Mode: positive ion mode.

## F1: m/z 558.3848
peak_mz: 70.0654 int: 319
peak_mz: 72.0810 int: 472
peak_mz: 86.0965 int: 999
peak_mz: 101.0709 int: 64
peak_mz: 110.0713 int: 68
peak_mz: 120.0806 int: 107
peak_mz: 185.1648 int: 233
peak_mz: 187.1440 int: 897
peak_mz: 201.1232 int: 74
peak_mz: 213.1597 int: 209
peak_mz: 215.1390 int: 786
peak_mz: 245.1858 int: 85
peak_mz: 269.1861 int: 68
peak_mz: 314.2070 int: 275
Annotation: Likely formula C27H51N5O7 ([M+H]+, ion C27H52N5O7+). RT 3.6 min.
Assigned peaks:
  314.2070 C15H28N3O4+
  269.1861 C14H25N2O3+
  245.1858 C12H25N2O3+
  215.1390 C10H19N2O3+
  213.1597 C11H21N2O2+
  201.1232 C9H17N2O3+
  187.1440 C9H19N2O2+
  185.1648 C10H21N2O+
  120.0806 C8H10N+
  110.0713 C5H8N3+
  101.0709 C4H9N2O+
  86.0965 C5H12N+
  72.0810 C4H10N+
  70.0654 C4H8N+

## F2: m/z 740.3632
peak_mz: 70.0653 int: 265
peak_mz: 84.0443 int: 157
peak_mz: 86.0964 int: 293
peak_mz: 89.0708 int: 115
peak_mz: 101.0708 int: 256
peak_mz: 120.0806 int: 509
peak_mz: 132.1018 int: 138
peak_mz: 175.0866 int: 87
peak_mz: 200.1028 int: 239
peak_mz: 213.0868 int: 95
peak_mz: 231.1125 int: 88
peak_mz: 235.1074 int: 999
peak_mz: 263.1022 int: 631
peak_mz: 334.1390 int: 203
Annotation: Likely formula C36H49N7O10 ([M+H]+, ion C36H50N7O10+). Likely class: Polypeptides. RT 3.7 min.
Assigned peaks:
  334.1390 C16H20N3O5+
  263.1022 C13H15N2O4+
  235.1074 C12H15N2O3+
  231.1125 C13H15N2O2+
  213.0868 C9H13N2O4+
  200.1028 C8H14N3O3+
  175.0866 C10H11N2O+
  132.1018 C6H14NO2+
  120.0806 C8H10N+
  101.0708 C4H9N2O+
  89.0708 C3H9N2O+
  86.0964 C5H12N+
  84.0443 C4H6NO+
  70.0653 C4H8N+

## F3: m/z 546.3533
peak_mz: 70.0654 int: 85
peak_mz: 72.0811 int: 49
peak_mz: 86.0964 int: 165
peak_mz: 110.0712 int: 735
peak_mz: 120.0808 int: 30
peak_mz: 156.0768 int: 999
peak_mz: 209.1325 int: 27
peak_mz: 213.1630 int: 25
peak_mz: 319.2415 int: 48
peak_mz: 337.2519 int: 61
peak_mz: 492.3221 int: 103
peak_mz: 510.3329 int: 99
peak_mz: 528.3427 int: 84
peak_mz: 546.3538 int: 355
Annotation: Likely formula C30H47N3O6 ([M+H]+, ion C30H48N3O6+). Likely class: Steroids and steroid derivatives. RT 3.9 min.
Ranked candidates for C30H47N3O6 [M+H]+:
  His-CA, CC(CCC(=O)NC(Cc1cnc[nH]1)C(=O)O)C1CCC2C3C(O)CC4CC(O)CCC4(C)C3CC(O)C12C 14%
  His-bMCA, CC(CCC(=O)NC(Cc1cnc[nH]1)C(=O)O)C1CCC2C3C(O)C(O)C4CC(O)CCC4(C)C3CCC12C (in silico) 8%
  other 78%
Assigned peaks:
  546.3538 C30H48N3O6+ (precursor)
  528.3427 C30H46N3O5+
  510.3329 C30H44N3O4+
  492.3221 C30H42N3O3+
  337.2519 C24H33O+
  319.2415 C24H31+
  156.0768 C6H10N3O2+
  110.0712 C5H8N3+
  86.0964 C5H12N+
  72.0811 C4H10N+
  70.0654 C4H8N+

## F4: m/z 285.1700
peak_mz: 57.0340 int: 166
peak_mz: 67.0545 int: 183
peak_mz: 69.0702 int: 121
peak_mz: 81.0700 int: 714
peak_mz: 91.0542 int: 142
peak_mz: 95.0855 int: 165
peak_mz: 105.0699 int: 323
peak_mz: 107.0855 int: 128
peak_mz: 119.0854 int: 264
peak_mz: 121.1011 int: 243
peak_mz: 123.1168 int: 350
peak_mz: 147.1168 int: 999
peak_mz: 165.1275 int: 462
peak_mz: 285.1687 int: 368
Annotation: The ion is C15H25O5+. RT 3.9 min.
Assigned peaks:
  285.1687 C15H25O5+ (precursor)
  165.1275 C11H17O+
  147.1168 C11H15+
  123.1168 C9H15+
  121.1011 C9H13+
  119.0854 C9H11+
  107.0855 C8H11+
  105.0699 C8H9+
  95.0855 C7H11+
  91.0542 C7H7+
  81.0700 C6H9+
  69.0702 C5H9+
  67.0545 C5H7+
  57.0340 C3H5O+

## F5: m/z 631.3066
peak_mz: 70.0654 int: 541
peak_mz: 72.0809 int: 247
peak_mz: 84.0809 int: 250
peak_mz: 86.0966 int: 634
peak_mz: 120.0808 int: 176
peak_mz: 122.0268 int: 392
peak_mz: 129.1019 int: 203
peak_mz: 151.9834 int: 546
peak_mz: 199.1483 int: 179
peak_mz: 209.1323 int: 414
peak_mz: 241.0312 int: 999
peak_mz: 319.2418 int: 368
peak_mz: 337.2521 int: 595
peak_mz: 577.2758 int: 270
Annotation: Likely formula C30H50N2O8S2 ([M+H]+, ion C30H51N2O8S2+). RT 4.0 min.
Ranked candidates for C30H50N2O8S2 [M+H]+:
  CC(CCC(=O)NC(CSSCC(N)C(=O)O)C(=O)O)C1CCC2C3C(O)CC4CC(O)CCC4(C)C3CC(O)C12C (in silico) 23%
  other 77%
Assigned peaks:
  577.2758 C30H45N2O5S2+
  199.1483 C15H19+
  122.0268 C3H8NO2S+
  120.0808 C8H10N+
  86.0966 C5H12N+
  84.0809 C5H10N+
  72.0809 C4H10N+
  70.0654 C4H8N+

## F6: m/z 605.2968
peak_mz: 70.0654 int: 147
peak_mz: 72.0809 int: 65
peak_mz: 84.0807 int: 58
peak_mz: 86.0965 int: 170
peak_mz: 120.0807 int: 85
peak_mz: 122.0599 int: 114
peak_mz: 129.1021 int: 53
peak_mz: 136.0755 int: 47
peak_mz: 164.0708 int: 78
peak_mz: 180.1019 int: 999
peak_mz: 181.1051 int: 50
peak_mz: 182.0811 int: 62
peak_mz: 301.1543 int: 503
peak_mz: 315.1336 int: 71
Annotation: Likely formula C33H40N4O7 ([M+H]+, ion C33H41N4O7+). Likely class: Tetrapyrroles and derivatives. RT 4.0 min.
Assigned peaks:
  315.1336 C17H19N2O4+
  301.1543 C17H21N2O3+
  182.0811 C9H12NO3+
  180.1019 C10H14NO2+
  164.0708 C9H10NO2+
  136.0755 C8H10NO+
  122.0599 C7H8NO+
  120.0807 C8H10N+
  86.0965 C5H12N+
  84.0807 C5H10N+
  72.0809 C4H10N+
  70.0654 C4H8N+

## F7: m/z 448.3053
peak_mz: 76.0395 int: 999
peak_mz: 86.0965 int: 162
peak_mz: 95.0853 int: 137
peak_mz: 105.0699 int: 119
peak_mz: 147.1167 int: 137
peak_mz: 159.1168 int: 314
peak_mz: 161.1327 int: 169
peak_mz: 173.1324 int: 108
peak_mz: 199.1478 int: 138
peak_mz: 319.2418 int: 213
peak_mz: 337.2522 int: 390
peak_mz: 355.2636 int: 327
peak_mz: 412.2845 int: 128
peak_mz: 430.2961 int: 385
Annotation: Likely formula C26H41NO5 ([M+H]+, ion C26H42NO5+). RT 4.1 min.
Ranked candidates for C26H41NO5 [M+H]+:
  7-oxo-glycolithocholate, CC(CCC(=O)NCC(=O)O)C1CCC2C3C(=O)CC4CC(O)CCC4(C)C3CCC12C 18%
  CC(CCC(=O)NCC(=O)O)C1CCC2C3CC(=O)C4CC(O)CCC4(C)C3CCC12C (in silico) 3%
  other 79%
Assigned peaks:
  430.2961 C26H40NO4+
  412.2845 C26H38NO3+
  355.2636 C24H35O2+
  337.2522 C24H33O+
  319.2418 C24H31+
  199.1478 C15H19+
  173.1324 C13H17+
  161.1327 C12H17+
  159.1168 C12H15+
  147.1167 C11H15+
  105.0699 C8H9+
  95.0853 C7H11+
  86.0965 C5H12N+
  76.0395 C2H6NO2+

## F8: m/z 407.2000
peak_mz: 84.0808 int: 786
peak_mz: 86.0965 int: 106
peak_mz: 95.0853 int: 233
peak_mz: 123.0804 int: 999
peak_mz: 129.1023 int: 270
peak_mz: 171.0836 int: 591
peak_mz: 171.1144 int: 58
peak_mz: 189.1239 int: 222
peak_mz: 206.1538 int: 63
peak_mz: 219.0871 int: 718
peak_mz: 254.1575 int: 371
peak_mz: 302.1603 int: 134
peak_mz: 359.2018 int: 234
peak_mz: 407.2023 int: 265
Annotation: Likely formula C18H34N2O4S2 ([M+H]+, ion C18H35N2O4S2+). Likely class: Carboxylic acids and derivatives. RT 4.1 min.
Ranked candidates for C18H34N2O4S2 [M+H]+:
  CSCCC(CCCCC(=O)NCCCCC(NC(C)=O)C(=O)O)SC (in silico) 12%
  other 88%
Assigned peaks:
  407.2023 C18H35N2O4S2+ (precursor)
  302.1603 C15H28NOS2+
  254.1575 C14H24NOS+
  219.0871 C10H19OS2+
  206.1538 C13H20NO+
  189.1239 C8H17N2O3+
  171.0836 C9H15OS+
  123.0804 C8H11O+
  95.0853 C7H11+
  86.0965 C5H12N+
  84.0808 C5H10N+

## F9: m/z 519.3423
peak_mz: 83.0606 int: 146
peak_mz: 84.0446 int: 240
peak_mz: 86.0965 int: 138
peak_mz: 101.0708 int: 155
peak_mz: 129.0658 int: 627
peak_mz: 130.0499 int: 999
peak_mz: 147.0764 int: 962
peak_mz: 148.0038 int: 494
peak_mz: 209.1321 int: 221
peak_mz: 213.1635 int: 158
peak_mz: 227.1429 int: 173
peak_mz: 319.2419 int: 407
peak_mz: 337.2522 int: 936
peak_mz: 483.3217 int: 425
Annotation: The ion is C29H47N2O6+. Likely class: Steroids and steroid derivatives. RT 4.2 min.
Assigned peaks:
  483.3217 C29H43N2O4+
  337.2522 C24H33O+
  227.1429 C16H19O+
  213.1635 C16H21+
  209.1321 C16H17+
  147.0764 C5H11N2O3+
  130.0499 C5H8NO3+
  129.0658 C5H9N2O2+
  101.0708 C4H9N2O+
  86.0965 C5H12N+
  84.0446 C4H6NO+
  83.0606 C4H7N2+

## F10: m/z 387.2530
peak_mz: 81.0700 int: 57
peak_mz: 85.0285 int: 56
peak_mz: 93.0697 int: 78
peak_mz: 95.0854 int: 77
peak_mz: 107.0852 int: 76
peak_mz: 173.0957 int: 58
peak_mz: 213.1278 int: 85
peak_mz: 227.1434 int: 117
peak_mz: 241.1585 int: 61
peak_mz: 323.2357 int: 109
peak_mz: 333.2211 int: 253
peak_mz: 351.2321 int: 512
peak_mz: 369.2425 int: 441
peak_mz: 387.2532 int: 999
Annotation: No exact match. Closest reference: 3alpha,6beta,7beta,12alpha-Tetrahydroxy-5beta-cholan-24-oic Acid, CC(CCC(=O)O)C1CCC2C3C(O)C(O)C4CC(O)CCC4(C)C3CC(O)C12C ([M+H-2H2O]+ 389.2686), shifted by -2.0157 (-H2). That gives C24H35O4+. The link is tentative. RT 4.3 min.
Assigned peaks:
  387.2532 C24H35O4+ (precursor)
  369.2425 C24H33O3+
  351.2321 C24H31O2+
  333.2211 C24H29O+
  323.2357 C23H31O+
  241.1585 C17H21O+
  227.1434 C16H19O+
  213.1278 C15H17O+
  173.0957 C12H13O+
  107.0852 C8H11+
  95.0854 C7H11+
  93.0697 C7H9+

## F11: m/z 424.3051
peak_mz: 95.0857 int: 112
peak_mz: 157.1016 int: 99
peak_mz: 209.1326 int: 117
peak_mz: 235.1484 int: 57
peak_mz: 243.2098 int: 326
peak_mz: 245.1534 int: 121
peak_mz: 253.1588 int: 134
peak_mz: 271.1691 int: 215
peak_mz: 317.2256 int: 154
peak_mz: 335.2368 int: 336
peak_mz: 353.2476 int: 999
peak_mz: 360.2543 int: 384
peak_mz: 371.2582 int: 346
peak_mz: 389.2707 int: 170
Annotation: The ion is C24H42NO5+. RT 4.5 min.
Assigned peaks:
  371.2582 C24H35O3+
  360.2543 C22H34NO3+
  353.2476 C24H33O2+
  335.2368 C24H31O+
  243.2098 C18H27+
  209.1326 C16H17+
  157.1016 C12H13+
  95.0857 C7H11+

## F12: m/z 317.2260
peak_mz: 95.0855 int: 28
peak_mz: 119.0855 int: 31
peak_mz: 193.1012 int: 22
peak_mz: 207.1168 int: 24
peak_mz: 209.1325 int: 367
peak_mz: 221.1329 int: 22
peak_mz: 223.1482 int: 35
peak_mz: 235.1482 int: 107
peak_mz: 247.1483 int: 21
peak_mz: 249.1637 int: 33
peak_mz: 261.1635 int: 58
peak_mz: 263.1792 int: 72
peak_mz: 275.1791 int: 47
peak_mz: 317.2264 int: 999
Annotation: Ion formula probably C24H29+. RT 4.5 min.
Assigned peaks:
  317.2264 C24H29+ (precursor)
  275.1791 C21H23+
  263.1792 C20H23+
  261.1635 C20H21+
  249.1637 C19H21+
  247.1483 C19H19+
  235.1482 C18H19+
  223.1482 C17H19+
  221.1329 C17H17+
  209.1325 C16H17+
  207.1168 C16H15+
  193.1012 C15H13+
  119.0855 C9H11+
  95.0855 C7H11+

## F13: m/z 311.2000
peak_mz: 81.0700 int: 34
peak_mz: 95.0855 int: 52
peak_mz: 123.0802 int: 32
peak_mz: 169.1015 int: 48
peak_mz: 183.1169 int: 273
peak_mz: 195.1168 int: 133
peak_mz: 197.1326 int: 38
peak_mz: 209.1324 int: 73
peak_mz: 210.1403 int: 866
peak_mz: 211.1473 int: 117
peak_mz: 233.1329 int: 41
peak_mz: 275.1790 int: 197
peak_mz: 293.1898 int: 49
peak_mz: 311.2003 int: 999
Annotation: Ion formula probably C21H27O2+. RT 4.6 min.
Assigned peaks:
  311.2003 C21H27O2+ (precursor)
  293.1898 C21H25O+
  275.1790 C21H23+
  233.1329 C18H17+
  211.1473 C16H19+
  210.1403 C16H18+•
  209.1324 C16H17+
  197.1326 C15H17+
  195.1168 C15H15+
  183.1169 C14H15+
  169.1015 C13H13+
  95.0855 C7H11+

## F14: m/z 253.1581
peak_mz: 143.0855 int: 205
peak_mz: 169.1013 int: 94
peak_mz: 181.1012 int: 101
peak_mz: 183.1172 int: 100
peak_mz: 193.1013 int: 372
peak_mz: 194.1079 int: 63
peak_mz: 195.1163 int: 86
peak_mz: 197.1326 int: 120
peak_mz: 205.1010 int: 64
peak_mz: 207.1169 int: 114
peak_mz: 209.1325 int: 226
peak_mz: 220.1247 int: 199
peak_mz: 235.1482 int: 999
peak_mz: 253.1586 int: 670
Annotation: The ion is C18H21O+. RT 4.6 min.
Assigned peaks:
  253.1586 C18H21O+ (precursor)
  235.1482 C18H19+
  220.1247 C17H16+•
  209.1325 C16H17+
  207.1169 C16H15+
  205.1010 C16H13+
  197.1326 C15H17+
  195.1163 C15H15+
  193.1013 C15H13+
  183.1172 C14H15+
  181.1012 C14H13+
  169.1013 C13H13+
  143.0855 C11H11+

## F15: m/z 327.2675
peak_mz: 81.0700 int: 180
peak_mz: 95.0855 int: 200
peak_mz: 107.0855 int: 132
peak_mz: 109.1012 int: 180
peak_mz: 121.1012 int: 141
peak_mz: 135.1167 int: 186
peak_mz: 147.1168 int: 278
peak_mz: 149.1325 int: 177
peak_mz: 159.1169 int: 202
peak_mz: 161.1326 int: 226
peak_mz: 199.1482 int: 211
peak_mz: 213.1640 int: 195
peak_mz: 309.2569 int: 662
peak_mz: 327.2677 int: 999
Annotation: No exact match. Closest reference: Lithocholic acid, CC(CCC(=O)O)C1CCC2C3CCC4CC(O)CCC4(C)C3CCC12C ([M+H-2H2O]+ 341.2839), shifted by -14.0157 (-CH2). Ion formula C23H35O+. RT 4.6 min.
Assigned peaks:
  327.2677 C23H35O+ (precursor)
  309.2569 C23H33+
  213.1640 C16H21+
  199.1482 C15H19+
  161.1326 C12H17+
  159.1169 C12H15+
  149.1325 C11H17+
  147.1168 C11H15+
  135.1167 C10H15+
  121.1012 C9H13+
  109.1012 C8H13+
  107.0855 C8H11+
  95.0855 C7H11+
  81.0700 C6H9+

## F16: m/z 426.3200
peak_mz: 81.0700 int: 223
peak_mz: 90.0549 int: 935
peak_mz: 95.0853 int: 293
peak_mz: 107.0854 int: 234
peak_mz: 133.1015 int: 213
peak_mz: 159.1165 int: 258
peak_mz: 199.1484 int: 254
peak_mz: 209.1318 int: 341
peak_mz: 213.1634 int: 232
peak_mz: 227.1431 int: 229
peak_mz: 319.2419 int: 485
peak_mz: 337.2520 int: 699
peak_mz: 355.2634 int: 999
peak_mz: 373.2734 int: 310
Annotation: The ion is C24H44NO5+. Likely class: Steroids and steroid derivatives. RT 4.6 min.
Assigned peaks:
  373.2734 C24H37O3+
  355.2634 C24H35O2+
  337.2520 C24H33O+
  227.1431 C16H19O+
  213.1634 C16H21+
  209.1318 C16H17+
  199.1484 C15H19+
  159.1165 C12H15+
  133.1015 C10H13+
  107.0854 C8H11+
  95.0853 C7H11+
  81.0700 C6H9+

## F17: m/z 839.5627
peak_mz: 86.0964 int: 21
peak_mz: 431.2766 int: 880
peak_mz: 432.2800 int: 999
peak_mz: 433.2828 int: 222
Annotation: The ion is C48H80NaO10+. RT 4.9 min.
Assigned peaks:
  431.2766 C24H40NaO5+

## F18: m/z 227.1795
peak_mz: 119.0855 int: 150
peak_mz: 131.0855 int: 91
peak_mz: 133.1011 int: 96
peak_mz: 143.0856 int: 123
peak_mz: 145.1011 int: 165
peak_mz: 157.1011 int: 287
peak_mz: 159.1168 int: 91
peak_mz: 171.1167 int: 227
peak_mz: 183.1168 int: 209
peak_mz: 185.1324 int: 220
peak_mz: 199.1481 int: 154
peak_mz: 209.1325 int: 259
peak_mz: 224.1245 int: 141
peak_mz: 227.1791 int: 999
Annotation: The ion is C17H23+. RT 4.9 min.
Assigned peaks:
  227.1791 C17H23+ (precursor)
  199.1481 C15H19+
  185.1324 C14H17+
  183.1168 C14H15+
  171.1167 C13H15+
  159.1168 C12H15+
  157.1011 C12H13+
  145.1011 C11H13+
  143.0856 C11H11+
  133.1011 C10H13+
  131.0855 C10H11+
  119.0855 C9H11+

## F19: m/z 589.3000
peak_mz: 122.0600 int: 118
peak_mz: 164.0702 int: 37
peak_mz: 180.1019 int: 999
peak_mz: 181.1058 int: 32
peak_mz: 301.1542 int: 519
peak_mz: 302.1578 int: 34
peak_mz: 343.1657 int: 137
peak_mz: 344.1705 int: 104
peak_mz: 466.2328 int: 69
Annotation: Likely formula C33H40N4O6 ([M+H]+, ion C33H41N4O6+). Likely class: Tetrapyrroles and derivatives. RT 5.0 min.
Ranked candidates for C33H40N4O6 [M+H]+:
  C=CC1=C(C)C(Cc2[nH]c(Cc3[nH]c(CC4NC(=O)C(C)=C4C=C)c(C)c3CCC(=O)O)c(CCC(=O)O)c2C)NC1=O 23%
  CCC1=C(C)C(=O)NC1=Cc1[nH]c(Cc2[nH]c(C=C3NC(=O)C(C)=C3CC)c(C)c2CCC(=O)O)c(CCC(=O)O)c1C 3%
  C=CC1=C(C)C(Cc2[nH]c(Cc3[nH]c(CC4NC(=O)C(C=C)=C4C)c(C)c3CCC(=O)O)c(CCC(=O)O)c2C)NC1=O (in silico) 3%
  other 71%
Assigned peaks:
  466.2328 C26H32N3O5+
  344.1705 C14H24N4O6+•
  343.1657 C19H23N2O4+
  301.1542 C17H21N2O3+
  180.1019 C10H14NO2+
  122.0600 C7H8NO+

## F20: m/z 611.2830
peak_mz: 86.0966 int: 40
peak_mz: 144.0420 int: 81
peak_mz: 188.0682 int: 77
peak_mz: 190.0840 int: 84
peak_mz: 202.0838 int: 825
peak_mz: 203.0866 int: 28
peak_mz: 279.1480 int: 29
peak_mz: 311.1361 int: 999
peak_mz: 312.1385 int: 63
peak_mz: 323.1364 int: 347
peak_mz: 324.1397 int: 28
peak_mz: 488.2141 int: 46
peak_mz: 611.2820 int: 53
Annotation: Likely formula C33H40N4O6 ([M+Na]+, ion C33H40N4NaO6+). Likely class: Tetrapyrroles and derivatives. RT 5.0 min.
Ranked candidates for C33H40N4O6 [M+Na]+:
  C=CC1=C(C)C(Cc2[nH]c(Cc3[nH]c(CC4NC(=O)C(C)=C4C=C)c(C)c3CCC(=O)O)c(CCC(=O)O)c2C)NC1=O 48%
  C=CC1=C(C)C(Cc2[nH]c(Cc3[nH]c(CC4NC(=O)C(C=C)=C4C)c(C)c3CCC(=O)O)c(CCC(=O)O)c2C)NC1=O (in silico) 7%
  other 45%
Assigned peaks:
  611.2820 C33H40N4NaO6+ (precursor)
  488.2141 C26H31N3NaO5+
  323.1364 C17H20N2NaO3+
  202.0838 C10H13NNaO2+
  190.0840 C9H13NNaO2+
  188.0682 C9H11NNaO2+
  144.0420 C7H7NNaO+
  86.0966 C5H12N+

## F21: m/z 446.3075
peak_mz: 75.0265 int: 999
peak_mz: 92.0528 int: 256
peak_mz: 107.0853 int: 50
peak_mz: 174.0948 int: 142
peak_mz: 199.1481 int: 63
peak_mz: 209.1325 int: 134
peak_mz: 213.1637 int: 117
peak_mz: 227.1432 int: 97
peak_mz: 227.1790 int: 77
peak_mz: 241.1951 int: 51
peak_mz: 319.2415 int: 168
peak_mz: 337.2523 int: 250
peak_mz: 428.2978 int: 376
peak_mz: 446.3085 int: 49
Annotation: Ion formula probably C27H44NO2S+. RT 5.0 min.
Ranked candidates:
  CSCCNC(=O)CCC(C)C1CCC2C3C(O)C(O)C4CC(O)CCC4(C)C3CCC12C as [M+H-2H2O]+ 17%
  CSCCNC(=O)CCC(C)C1CCC2C3C(O)CC4CC(=O)CCC4(C)C3CCC12C as [M+H-H2O]+ (in silico) 6%
  other 77%
Assigned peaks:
  446.3085 C27H44NO2S+ (precursor)
  428.2978 C27H42NOS+
  337.2523 C24H33O+
  319.2415 C24H31+
  241.1951 C18H25+
  227.1790 C17H23+
  227.1432 C16H19O+
  213.1637 C16H21+
  209.1325 C16H17+
  199.1481 C15H19+
  174.0948 C8H16NOS+
  107.0853 C8H11+
  92.0528 C3H10NS+
  75.0265 C3H7S+

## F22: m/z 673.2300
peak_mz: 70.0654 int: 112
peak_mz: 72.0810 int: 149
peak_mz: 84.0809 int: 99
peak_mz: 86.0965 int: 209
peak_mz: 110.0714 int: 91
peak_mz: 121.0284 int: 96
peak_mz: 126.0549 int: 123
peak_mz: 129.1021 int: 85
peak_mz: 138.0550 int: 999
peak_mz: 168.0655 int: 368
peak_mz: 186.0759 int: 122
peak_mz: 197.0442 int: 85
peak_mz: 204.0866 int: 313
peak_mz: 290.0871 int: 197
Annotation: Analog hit: 6'-SLN | CC(=O)NC1C(O)OC(CO)C(OC2OC(COC3(C(=O)O)CC(O)C(NC(C)=O)C(C(O)C(O)CO)O3)C(O)C(O)C2O)C1O | [M+H-H2O]+ | delta +15.9949 | +O. That gives C25H41N2O19+. Probably an extra oxygen (hydroxylated or oxidized form); the site is not known. The formula is firmer than the structure. RT 5.1 min.
Assigned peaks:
  290.0871 C11H16NO8+
  204.0866 C8H14NO5+
  197.0442 C9H9O5+
  186.0759 C8H12NO4+
  168.0655 C8H10NO3+
  138.0550 C7H8NO2+
  126.0549 C6H8NO2+
  121.0284 C7H5O2+

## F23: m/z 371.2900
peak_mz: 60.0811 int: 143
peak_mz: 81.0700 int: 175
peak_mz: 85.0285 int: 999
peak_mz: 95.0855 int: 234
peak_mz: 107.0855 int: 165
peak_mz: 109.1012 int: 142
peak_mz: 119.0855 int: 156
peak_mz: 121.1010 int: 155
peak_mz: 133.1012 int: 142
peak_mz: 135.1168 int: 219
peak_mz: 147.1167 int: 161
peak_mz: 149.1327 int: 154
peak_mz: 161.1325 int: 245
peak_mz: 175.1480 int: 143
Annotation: Unknown. RT 6.0 min.

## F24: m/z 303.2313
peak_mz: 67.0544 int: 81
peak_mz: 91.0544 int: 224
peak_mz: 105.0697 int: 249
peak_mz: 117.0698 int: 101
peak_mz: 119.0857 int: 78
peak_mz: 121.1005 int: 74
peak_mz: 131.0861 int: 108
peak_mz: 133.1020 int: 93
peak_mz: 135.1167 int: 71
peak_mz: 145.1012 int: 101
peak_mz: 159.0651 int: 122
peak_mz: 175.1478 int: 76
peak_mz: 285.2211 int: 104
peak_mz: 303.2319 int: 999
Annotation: The ion is C20H31O2+. RT 6.3 min.
Assigned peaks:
  303.2319 C20H31O2+ (precursor)
  285.2211 C20H29O+
  175.1478 C13H19+
  145.1012 C11H13+
  135.1167 C10H15+
  133.1020 C10H13+
  131.0861 C10H11+
  121.1005 C9H13+
  119.0857 C9H11+
  117.0698 C9H9+
  105.0697 C8H9+
  91.0544 C7H7+
  67.0544 C5H7+

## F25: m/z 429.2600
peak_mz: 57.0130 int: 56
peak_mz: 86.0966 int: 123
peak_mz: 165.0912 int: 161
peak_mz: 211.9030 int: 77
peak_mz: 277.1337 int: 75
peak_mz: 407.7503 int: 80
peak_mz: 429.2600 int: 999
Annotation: Not annotated. RT 6.3 min.

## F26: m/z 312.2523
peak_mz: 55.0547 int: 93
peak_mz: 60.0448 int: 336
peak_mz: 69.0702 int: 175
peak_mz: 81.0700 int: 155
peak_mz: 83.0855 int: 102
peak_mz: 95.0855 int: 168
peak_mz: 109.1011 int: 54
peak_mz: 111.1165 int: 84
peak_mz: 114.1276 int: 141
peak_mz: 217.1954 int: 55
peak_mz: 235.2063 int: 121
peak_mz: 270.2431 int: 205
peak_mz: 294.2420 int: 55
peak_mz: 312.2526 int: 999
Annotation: The ion is C18H34NO3+. RT 6.3 min.
Assigned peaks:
  312.2526 C18H34NO3+ (precursor)
  294.2420 C18H32NO2+
  270.2431 C16H32NO2+
  235.2063 C16H27O+
  217.1954 C16H25+
  114.1276 C7H16N+
  111.1165 C8H15+
  109.1011 C8H13+
  95.0855 C7H11+
  83.0855 C6H11+
  81.0700 C6H9+
  69.0702 C5H9+
  60.0448 C2H6NO+
  55.0547 C4H7+

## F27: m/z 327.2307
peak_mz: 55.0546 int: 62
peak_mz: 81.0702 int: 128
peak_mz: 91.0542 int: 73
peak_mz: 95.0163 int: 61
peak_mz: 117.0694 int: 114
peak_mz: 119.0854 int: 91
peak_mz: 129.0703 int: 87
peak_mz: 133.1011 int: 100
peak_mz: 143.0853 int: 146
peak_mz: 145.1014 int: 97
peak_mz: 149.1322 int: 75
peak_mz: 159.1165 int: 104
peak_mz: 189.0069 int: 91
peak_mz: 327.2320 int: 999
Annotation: The ion is C22H31O2+. RT 6.3 min.
Assigned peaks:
  327.2320 C22H31O2+ (precursor)
  159.1165 C12H15+
  149.1322 C11H17+
  145.1014 C11H13+
  143.0853 C11H11+
  133.1011 C10H13+
  129.0703 C10H9+
  119.0854 C9H11+
  117.0694 C9H9+
  91.0542 C7H7+
  81.0702 C6H9+
  55.0546 C4H7+

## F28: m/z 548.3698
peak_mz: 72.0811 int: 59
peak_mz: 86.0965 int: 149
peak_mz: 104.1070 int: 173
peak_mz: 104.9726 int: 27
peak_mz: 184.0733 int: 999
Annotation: Fragments are those of a lysophosphatidylcholine. Mass fits LPC 20:2, C28H54NO7P, as [M+H]+. RT 6.4 min.
Assigned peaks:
  184.0733 C5H15NO4P+
  104.1070 C5H14NO+
  86.0965 C5H12N+
  72.0811 C4H10N+

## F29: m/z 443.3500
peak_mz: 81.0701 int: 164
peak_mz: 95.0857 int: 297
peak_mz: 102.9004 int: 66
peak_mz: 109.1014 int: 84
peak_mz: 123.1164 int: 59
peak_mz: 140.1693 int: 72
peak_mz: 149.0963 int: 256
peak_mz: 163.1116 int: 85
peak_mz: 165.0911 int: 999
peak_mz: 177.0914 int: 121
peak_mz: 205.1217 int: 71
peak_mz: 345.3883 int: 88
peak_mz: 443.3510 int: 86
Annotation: The ion is C29H47O3+. RT 6.9 min.
Assigned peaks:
  443.3510 C29H47O3+ (precursor)
  205.1217 C13H17O2+
  177.0914 C11H13O2+
  165.0911 C10H13O2+
  163.1116 C11H15O+
  149.0963 C10H13O+
  123.1164 C9H15+
  109.1014 C8H13+
  95.0857 C7H11+
  81.0701 C6H9+

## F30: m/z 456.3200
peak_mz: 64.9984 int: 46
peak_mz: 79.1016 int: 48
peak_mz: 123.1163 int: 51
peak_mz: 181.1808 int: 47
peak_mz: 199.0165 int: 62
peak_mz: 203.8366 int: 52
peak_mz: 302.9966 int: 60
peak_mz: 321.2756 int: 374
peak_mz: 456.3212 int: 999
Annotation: Not annotated. RT 7.1 min.

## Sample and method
Sample origin: Mus musculus
Instrument: Q Exactive
Preparation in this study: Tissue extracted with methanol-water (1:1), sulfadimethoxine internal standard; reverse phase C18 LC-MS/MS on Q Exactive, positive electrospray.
Study design: Mice received a single intraperitoneal dose of ampicillin, vancomycin or PBS control, and gut and other organ samples were collected 1 or 6 days later. The study examines how antibiotics alter the metabolome across body sites. These plates cover gut samples.
Material: ileum
Extract: methanol-water (1:1)
Method: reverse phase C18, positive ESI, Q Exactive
Project: ABX 3D Mouse Plates 1-16
Repository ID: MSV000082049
